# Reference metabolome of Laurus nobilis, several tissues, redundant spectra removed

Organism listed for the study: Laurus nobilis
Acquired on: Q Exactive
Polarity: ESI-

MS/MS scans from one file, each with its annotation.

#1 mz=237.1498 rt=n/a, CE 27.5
# strong, >20%
237.1495 [C14H21O3- (precursor)]	57.0345 [C3H5O-]
# medium, 5-20%
87.0087 [C3H3O3-]
# weak, <5%
99.0450 [C5H7O2-]	191.1440 [C13H19O- loss of CH2O2]	59.0138 [C2H3O2-]	219.1388 [C14H19O2- loss of H2O]	61.9882	85.0295 [C4H5O2-]	193.1598	71.0137	83.0500	73.0296	101.0241	179.1080	58.0379	81.0350	104.1095	121.0297	137.0972	175.1117	180.0797	75.0086	111.0811	113.0244	118.9066	123.0811	193.1217	218.9396	221.0383	221.1906
Assignment: Ion formula C14H21O3-; adduct and structure open.

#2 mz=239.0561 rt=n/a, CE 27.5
# strong, >20%
179.0350 [C9H7O4- loss of C2H4O2]	239.0560 [C11H11O6- (precursor)]	137.0245 [C7H5O3-]	93.0346 [C6H5O-]	59.0137 [C2H3O2-]	136.0166 [C7H4O3-•]
# medium, 5-20%
71.0138 [C3H3O2-]	101.0245 [C4H5O3-]	89.0244 [C3H5O3-]	95.0137 [C5H3O2-]	107.0503 [C7H7O-]
# weak, <5%
135.0454 [C8H7O2-]	108.0215	61.9883	73.0294 [C3H5O2-]	151.0404 [C8H7O3- loss of C3H4O3]	223.0281	72.9930	180.0386	83.0139	149.0239	87.0088	92.0270	85.0295	224.0312	105.0198	138.0284	58.0058	123.0451	121.0297	119.0351	70.9069	55.0187	70.9034	221.0446	57.0346
Assignment: Ion formula C11H11O6-; adduct and structure open.

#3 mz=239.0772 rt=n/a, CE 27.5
# strong, >20%
71.0138 [C3H3O2-]	59.0138 [C2H3O2-]	101.0244 [C4H5O3-]	89.0245 [C3H5O3-]
# medium, 5-20%
119.0349 [C4H7O4-]	85.0295 [C4H5O2-]	131.0350 [C5H7O4-]	221.0670 [C8H13O7- loss of H2O]	83.0139 [C4H3O2-]	113.0245 [C5H5O3-]	73.0296 [C3H5O2-]	239.0762 [C8H15O8- (precursor)]	55.0188 [C3H3O-]
# weak, <5%
149.0455 [C5H9O5- loss of C3H6O3]	87.0086	72.9930	58.0058	97.0294	143.0349	161.0455	57.0344	99.0085	111.0449	60.0172	90.0276	174.0580	69.0348	195.1894
Assignment: Ion formula C8H15O8-; adduct and structure open.
Structure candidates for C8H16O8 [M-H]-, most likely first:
  2-(2,2-dihydroxyethoxy)-6-(hydroxymethyl)oxane-3,4,5-triol, OCC1OC(OCC(O)O)C(O)C(O)C1O 0.10
  glycero-galacto-Octulose, OCC(O)C1OC(O)(CO)C(O)C(O)C1O 0.06
  2-(1,2-dihydroxyethoxy)-6-(hydroxymethyl)oxane-3,4,5-triol, OCC(O)OC1OC(CO)C(O)C(O)C1O 0.05
  6-(1,2,3-trihydroxypropyl)oxane-2,3,4,5-tetrol, OCC(O)C(O)C1OC(O)C(O)C(O)C1O 0.04
  other 0.75

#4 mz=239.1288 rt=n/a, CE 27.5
# strong, >20%
195.1389 [C12H19O2- loss of CO2]	154.0636 [C8H10O3-•]
# medium, 5-20%
139.0401 [C7H7O3-]	167.1442 [C11H19O- loss of C2O3]	59.0138 [C2H3O2-]	211.0761	101.0607 [C5H9O2-]	239.1284 [C13H19O4- (precursor)]	111.0816 [C7H11O-]	196.1422
# weak, <5%
109.0658 [C7H9O-]	179.1076 [C11H15O2- loss of C2H4O2]	182.0584	57.0344	95.0502	155.0867	179.0561	155.0670	71.0136	125.0971
Assignment: C13H19O4-; most likely C13H20O4 as [M-H]-. No structure assigned.
Structure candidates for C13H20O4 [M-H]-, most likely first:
  CC(C)CC(=O)C1=C(O)C(CC(C)C)OC1=O 0.07
  CC(C)(C)C(=O)C1(O)OC(=O)C=C1C(C)(C)C (in silico) 0.07
  other 0.86

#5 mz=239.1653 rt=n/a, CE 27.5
# strong, >20%
59.0139 [C2H3O2-]	239.1654 [C14H23O3- (precursor)]
# weak, <5%
177.1649	179.0562	179.1443	223.0288	60.0170	87.0088
Assignment: Ion formula C14H23O3-; adduct and structure open.

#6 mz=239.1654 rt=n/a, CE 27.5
# strong, >20%
195.1392 [C12H19O2- loss of C2H4O]	211.0766	239.1654 [C14H23O3- (precursor)]	59.0139 [C2H3O2-]	154.0638 [C8H10O3-•]	57.0345 [C3H5O-]
# medium, 5-20%
167.1443 [C11H19O- loss of C3H4O2]	139.0402 [C7H7O3-]	155.0869 [C12H11- loss of C2H12O3]	71.0139 [C3H3O2-]	115.0400 [C5H7O3-]	101.0609 [C5H9O2-]	221.1552 [C14H21O2- loss of H2O]	179.0560	212.0800	196.1427	195.1761 [C13H23O- loss of CO2]	179.1082 [C11H15O2- loss of C3H8O]
# weak, <5%
109.0658 [C7H9O-]	111.0817 [C7H11O-]	85.0660 [C5H9O-]	182.0588	61.9884	183.0815	223.0283	151.1132	201.0920	87.0453	95.0503	179.1444	69.0347	135.1179	156.0898	122.0378	125.0976	83.0505
Assignment: Ion formula C14H23O3-; adduct and structure open.

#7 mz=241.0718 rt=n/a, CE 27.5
# strong, >20%
211.0614 [C10H11O5- loss of CH2O]	178.0273 [C9H6O4-•]	163.0038	193.0507 [C10H9O4- loss of CH4O2]	241.0715 [C11H13O6- (precursor)]	181.0143 [C8H5O5- loss of C3H8O]	183.0664 [C9H11O4- loss of C2H2O2]	153.0196 [C7H5O4- loss of C4H8O2]
# medium, 5-20%
226.0479 [C10H10O6-•]	59.0138 [C2H3O2-]	196.0377	71.0139 [C3H3O2-]	123.0089	73.0295 [C3H5O2-]	139.0400 [C7H7O3-]	61.9883	89.0244 [C3H5O3-]
# weak, <5%
138.0322	135.0089	101.0245 [C4H5O3-]	211.0251 [C9H7O6- loss of C2H6]	212.0642	179.0312	153.0561	195.0296	150.0325	194.0543	85.0296	149.0244	113.0246	109.0297	164.0073	199.0402	69.0345	182.0188	151.0041
Assignment: C11H13O6-; most likely C11H14O6 as [M-H]-. No structure assigned.
Structure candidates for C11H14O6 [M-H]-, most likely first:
  2,3-dihydroxy-1-(4-hydroxy-3,5-dimethoxyphenyl)propan-1-one, COc1cc(C(=O)C(O)CO)cc(OC)c1O 0.41
  other 0.59

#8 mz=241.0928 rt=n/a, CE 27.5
# strong, >20%
241.0928 [C8H17O8- (precursor)]	59.0138 [C2H3O2-]	71.0138 [C3H3O2-]	73.0295 [C3H5O2-]	89.0245 [C3H5O3-]
# medium, 5-20%
101.0244 [C4H5O3-]	85.0294 [C4H5O2-]	115.0401 [C5H7O3-]
# weak, <5%
113.0243 [C5H5O3-]	97.0294 [C5H5O2-]	119.0351 [C4H7O4-]	223.0827 [C8H15O7- loss of H2O]	131.0349 [C5H7O4-]	83.0137 [C4H3O2-]	58.0059	149.0455 [C5H9O5- loss of C3H8O3]	72.9930	57.0344 [C3H5O-]	127.0402 [C6H7O3-]	70.9696	151.0616 [C5H11O5- loss of C3H6O3]	55.0186 [C3H3O-]	87.0088 [C3H3O3-]	121.0512 [C4H9O4-]	133.0509 [C5H9O4-]	69.0344 [C4H5O-]	143.0342	75.0966	71.9293	95.0138 [C5H3O2-]
Assignment: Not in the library, but it fragments like Perseitol (OCC(O)C(O)C(O)C(O)C(O)CO) offset by +30.0106 = +CH2O. That gives C8H18O8 ([M-H]-).

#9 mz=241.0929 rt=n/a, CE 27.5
# strong, >20%
241.0930 [C8H17O8- (precursor)]	59.0138 [C2H3O2-]	71.0138 [C3H3O2-]	73.0295 [C3H5O2-]	89.0245 [C3H5O3-]
# medium, 5-20%
101.0245 [C4H5O3-]	85.0295 [C4H5O2-]	115.0401 [C5H7O3-]	113.0244 [C5H5O3-]
# weak, <5%
97.0294 [C5H5O2-]	119.0347 [C4H7O4-]	83.0137 [C4H3O2-]	223.0833 [C8H15O7- loss of H2O]	58.0060	131.0353 [C5H7O4-]	149.0455 [C5H9O5- loss of C3H8O3]	57.0345 [C3H5O-]	55.0188	121.0505	72.9931	151.0615	69.0345	112.0768	91.0290	127.0401	103.0408	109.0299	133.0507	78.9591	112.9878	177.0196	51.0136	95.0141	98.1355	152.9601	196.0611
Assignment: Ion formula C8H17O8-; adduct and structure open.

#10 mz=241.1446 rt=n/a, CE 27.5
# strong, >20%
139.0765 [C8H11O2-]	241.1445 [C13H21O4- (precursor)]	151.0765 [C9H11O2- loss of C4H10O2]	179.1078 [C11H15O2- loss of C2H6O2]	124.0530 [C7H8O2-•]	223.1340 [C13H19O3- loss of H2O]
# medium, 5-20%
149.0973 [C10H13O- loss of C3H8O3]	57.0344 [C3H5O-]	193.1236 [C12H17O2- loss of CH4O2]	136.0532	97.0295 [C5H5O2-]	123.0817 [C8H11O-]	161.0970 [C11H13O- loss of C2H8O3]	59.0138 [C2H3O2-]	109.0661 [C7H9O-]	71.0138 [C3H3O2-]
# weak, <5%
73.0295 [C3H5O2-]	205.1236 [C13H17O2- loss of 2 H2O]	69.9699	177.0921 [C11H13O2- loss of C2H8O2]	81.0346 [C5H5O-]	95.0503 [C6H7O-]	221.1189	140.0797	137.0968	111.0452	97.0658	151.1128	197.1181	203.1078	125.0606	163.0765	169.0867	167.1077	199.0977	99.0815
Assignment: C13H21O4-; most likely C13H22O4 as [M-H]-. No structure assigned.

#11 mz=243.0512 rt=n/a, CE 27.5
# strong, >20%
87.0088 [C3H3O3-]	93.0346 [C6H5O-]
# medium, 5-20%
137.0244 [C7H5O3-]	155.0351 [C7H7O4- loss of C3H4O3]	111.0452 [C6H7O2-]	243.0492 [C10H11O7- (precursor)]	110.0248
# weak, <5%
83.0503 [C5H7O-]	59.0138 [C2H3O2-]	69.9907	200.0568	82.0298	71.0138	88.0123	66.0349	109.0296	81.0347	94.0380	199.0620	152.0345
Assignment: C10H11O7-; most likely C10H12O7 as [M-H]-. No structure assigned.
Structure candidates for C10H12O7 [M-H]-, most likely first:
  C=C(OC1CC(C(=O)O)=CC(O)C1O)C(=O)O 0.43
  CC1(C(=O)O)OC2C=C(C(=O)O)CC(O)C2O1 (in silico) 0.05
  C=C(OC1C(O)CC=C(C(=O)O)C1O)C(=O)O 0.04
  other 0.48

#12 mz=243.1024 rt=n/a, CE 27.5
# strong, >20%
199.1129 [C14H15O- loss of CO2]	243.1025 [C15H15O3- (precursor)]
# medium, 5-20%
171.0816 [C12H11O- loss of C3H4O2]	61.9883	197.0973 [C14H13O- loss of CH2O2]	171.1180 [C13H15- loss of C2O3]	200.1165	184.0896
# weak, <5%
158.0739	145.0658	67.0188	69.9678	228.0789	181.1017	215.1078	197.9065	157.0657	198.1007	129.0711	172.0851	93.0343
Assignment: Tentative composition C15H15O3-.

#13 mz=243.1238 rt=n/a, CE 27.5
# strong, >20%
225.1134 [C12H17O4- loss of H2O]	243.1237 [C12H19O5- (precursor)]	207.1027 [C12H15O3- loss of 2 H2O]	181.1234 [C11H17O2- loss of CH2O3]	99.0089 [C4H3O3- (piece *C(=O)CCC(=O)O)]	199.1340 [C11H19O3- loss of CO2]
# medium, 5-20%
59.0138 [C2H3O2- acetate or sugar cross-ring ion]	183.1028	163.1130 [C11H15O- loss of CH4O4]	125.0975 [C8H13O-]	199.0403	61.9884	226.1165	97.0294 [C5H5O2-]
# weak, <5%
199.1135	71.0502 [C4H7O-]	142.0272	139.1131	57.0345 [C3H5O-]	208.1068	155.1441 [C10H19O- loss of C2O4]	97.0661 [C6H9O-]	159.0447	199.0768	123.0816 [C8H11O-]	183.0816	143.0501	83.0501	127.1128	110.0373	197.1189 [C11H17O3- loss of CH2O2]	201.0193	127.0554	135.0087	200.1376	215.0340
Assignment: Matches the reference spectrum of 4-Oxododecanedioic acid. Formula C12H20O5, ion [M-H]-, structure O=C(CCCCCCCC(=O)O)CCC(=O)O.

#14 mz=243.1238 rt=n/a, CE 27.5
# strong, >20%
243.1237 [C12H19O5- (precursor)]	225.1132 [C12H17O4- loss of H2O]	199.1340 [C11H19O3- loss of CO2]	183.1027 [C10H15O3- loss of C2H4O2]	59.0139 [C2H3O2-]	181.1233 [C11H17O2- loss of CH2O3]	207.1026 [C12H15O3- loss of 2 H2O]
# medium, 5-20%
139.1129 [C9H15O-]	199.0400	99.0091 [C4H3O3-]	215.0342
# weak, <5%
201.0192	171.0453	143.0501 [C10H7O-]	163.1133 [C11H15O- loss of CH4O4]	97.0296 [C5H5O2-]	125.0974 [C8H13O-]	57.0345 [C3H5O-]	175.0404	187.0402	226.1163	73.0295 [C3H5O2-]	71.0501	201.1130	226.0273	197.1167	197.0245	127.1132	71.0138	142.0270	155.1082	155.1443	200.1362	197.0969	61.9884	97.0654
Assignment: Ion formula C12H19O5-; adduct and structure open.

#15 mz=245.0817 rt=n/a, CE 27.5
# strong, >20%
245.0817 [C14H13O4- (precursor)]	203.0713 [C12H11O3- loss of C2H2O]
# medium, 5-20%
187.0400 [C11H7O3- loss of C3H6O]	188.0478 [C11H8O3-•]	161.0607 [C10H9O2- loss of C4H4O2]	159.0452 [C10H7O2- loss of C4H6O2]	175.0763 [C11H11O2- loss of C3H2O2]	227.0712 [C14H11O3- loss of H2O]	175.0401 [C10H7O3- loss of C4H6O]	109.0295 [C6H5O2-]	123.0452 [C7H7O2-]	202.0633 [C12H10O3-•]
# weak, <5%
81.0347 [C5H5O-]	160.0531 [C10H8O2-•]	173.0608 [C11H9O2- loss of C3H4O2]	95.0502 [C6H7O-]	146.0374	212.0479	121.0295 [C7H5O2-]	199.0760 [C13H11O2- loss of CH2O2]	162.0324	174.0323	185.0605 [C12H9O2- loss of C2H4O2]	147.0454 [C9H7O2- loss of C5H6O2]	204.0743	201.0554 [C12H9O3- loss of C2H4O]	57.0345 [C3H5O-]	97.0295 [C5H5O2-]	230.0582	149.0244 [C8H5O3- loss of C6H8O]	217.0871 [C13H13O3- loss of CO]	135.0452 [C8H7O2-]	157.0661 [C11H9O- loss of C3H4O3]	161.0247	145.0296	158.0376
Assignment: Ion formula C14H13O4-; adduct and structure open.

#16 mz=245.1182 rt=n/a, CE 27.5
# strong, >20%
245.1183 [C15H17O3- (precursor)]	201.1285 [C14H17O- loss of CO2]	227.1077 [C15H15O2- loss of H2O]	107.0504 [C7H7O-]
# medium, 5-20%
171.0815 [C12H11O- loss of C3H6O2]	185.0968 [C13H13O- loss of C2H4O2]	133.0659 [C9H9O-]	228.1112	187.0768 [C12H11O2- loss of C3H6O]	81.0344 [C5H5O-]	73.0293 [C3H5O2-]	202.1319
# weak, <5%
121.0657 [C8H9O-]	199.1125 [C14H15O- loss of CH2O2]	147.0817	212.0846	197.0970	211.0766	95.0502	159.0812	225.0921	109.0660	173.0988	107.8780
Assignment: Ion formula C15H17O3-; adduct and structure open.

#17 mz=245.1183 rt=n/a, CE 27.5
# strong, >20%
245.1182 [C15H17O3- (precursor)]	147.0816 [C10H11O- loss of C5H6O2]	183.1178 [C14H15- loss of CH2O3]	119.0867 [C9H11-]
# medium, 5-20%
181.1024 [C14H13- loss of CH2O2 + H2O]	227.1076 [C15H15O2- loss of H2O]	201.1285 [C14H17O- loss of CO2]	199.1128 [C14H15O- loss of CH2O2]	184.1214	163.0764 [C10H11O2- loss of C5H6O]
# weak, <5%
148.0851	133.0660 [C9H9O-]	171.0815	119.0501	197.0970	143.0864	182.1062	202.1310	120.0898	228.1109	173.0979	91.0552	121.0660	169.1031	225.0926	83.0503	104.0097	107.0506	159.0806	200.1168
Assignment: Ion formula C15H17O3-; adduct and structure open.

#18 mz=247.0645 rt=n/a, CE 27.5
# strong, >20%
247.0644 [C10H15O5S- (precursor)]	96.9601 [HO4S-]
# weak, <5%
79.9570
Assignment: C10H15O5S-; most likely C10H16O5S as [M-H]-. No structure assigned.
